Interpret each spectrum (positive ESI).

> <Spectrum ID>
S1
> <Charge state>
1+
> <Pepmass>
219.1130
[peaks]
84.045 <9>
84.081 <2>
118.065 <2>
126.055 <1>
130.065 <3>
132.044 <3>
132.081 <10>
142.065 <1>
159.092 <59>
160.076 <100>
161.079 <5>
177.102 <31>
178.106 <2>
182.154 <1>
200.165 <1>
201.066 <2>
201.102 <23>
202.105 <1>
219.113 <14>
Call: Likely formula C12H14N2O2 ([M+H]+, ion C12H15N2O2+). Class: Indoles and derivatives. Confidence 0.99. Elutes at 1.8 min.
Annotated peaks: 84.045 C4H6NO+ | 132.081 C9H10N+ loss of C3H5NO2 | 159.092 C10H11N2+ loss of C2H4O2 | 160.076 C10H10NO+ loss of C2H5NO | 177.102 C10H13N2O+ loss of C2H2O | 201.102 C12H13N2O+ loss of H2O | 219.113 C12H15N2O2+ (precursor)
Possible structures for C12H14N2O2 [M+H]+ (probability): 0.11 N-Acetylserotonin, CC(=O)NCCc1c[nH]c2ccc(O)cc12 | 0.03 3a-acetoxyl-1,2,3,3a,8,8a-hexahydropyrrolo-[2,3-b]indol, CC(=O)OC12CCNC1Nc1ccccc12 | 0.86 not listed

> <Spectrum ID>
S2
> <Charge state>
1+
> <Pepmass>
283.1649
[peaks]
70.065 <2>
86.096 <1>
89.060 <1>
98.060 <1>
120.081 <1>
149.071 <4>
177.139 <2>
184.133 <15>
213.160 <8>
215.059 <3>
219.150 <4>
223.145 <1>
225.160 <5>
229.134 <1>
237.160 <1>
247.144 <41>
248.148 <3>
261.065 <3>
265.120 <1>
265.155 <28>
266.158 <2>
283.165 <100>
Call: Likely formula C14H22N2O4 ([M+H]+, ion C14H23N2O4+). Confidence 0.80. Elutes at 1.8 min.
Annotated peaks: 149.071 C8H9N2O+ | 177.139 C11H17N2+ | 184.133 C10H18NO2+ loss of C4H5NO2 | 213.160 C11H21N2O2+ loss of C3H2O2 | 219.150 C13H19N2O+ loss of CH2O2 + H2O | 225.160 C12H21N2O2+ loss of C2H2O2 | 247.144 C14H19N2O2+ loss of 2 H2O | 265.155 C14H21N2O3+ loss of H2O | 283.165 C14H23N2O4+ (precursor)

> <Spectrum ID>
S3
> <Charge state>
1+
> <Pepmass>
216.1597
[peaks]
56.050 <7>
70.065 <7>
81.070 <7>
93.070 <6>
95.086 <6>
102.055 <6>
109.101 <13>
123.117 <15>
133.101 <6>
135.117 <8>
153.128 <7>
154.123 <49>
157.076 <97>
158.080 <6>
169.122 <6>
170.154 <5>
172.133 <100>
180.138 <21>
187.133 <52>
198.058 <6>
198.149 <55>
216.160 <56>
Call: The ion is C11H22NO3+. Confidence 0.99. Elutes at 1.8 min.
Annotated peaks: 56.050 C3H6N+ | 70.065 C4H8N+ | 81.070 C6H9+ | 93.070 C7H9+ | 95.086 C7H11+ | 102.055 C4H8NO2+ | 109.101 C8H13+ | 123.117 C9H15+ loss of C2H7NO3 | 133.101 C10H13+ loss of CH9NO3 | 135.117 C10H15+ loss of CH7NO3 | 153.128 C10H17O+ loss of CH5NO2 | 154.123 C9H16NO+ loss of C2H6O2 | 169.122 C10H17O2+ loss of CH5NO | 170.154 C10H20NO+ loss of CH2O2 | 172.133 C9H18NO2+ loss of C2H4O | 180.138 C11H18NO+ loss of 2 H2O | 187.133 C10H19O3+ loss of CH3N | 198.149 C11H20NO2+ loss of H2O | 216.160 C11H22NO3+ (precursor)

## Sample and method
Source given for the study: environmental samples
Instrument: Q Exactive
Preparation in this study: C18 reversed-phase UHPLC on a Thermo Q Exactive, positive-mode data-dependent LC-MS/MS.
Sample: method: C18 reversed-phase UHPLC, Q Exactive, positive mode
Study: EMP 500 Metabolomics
Accession: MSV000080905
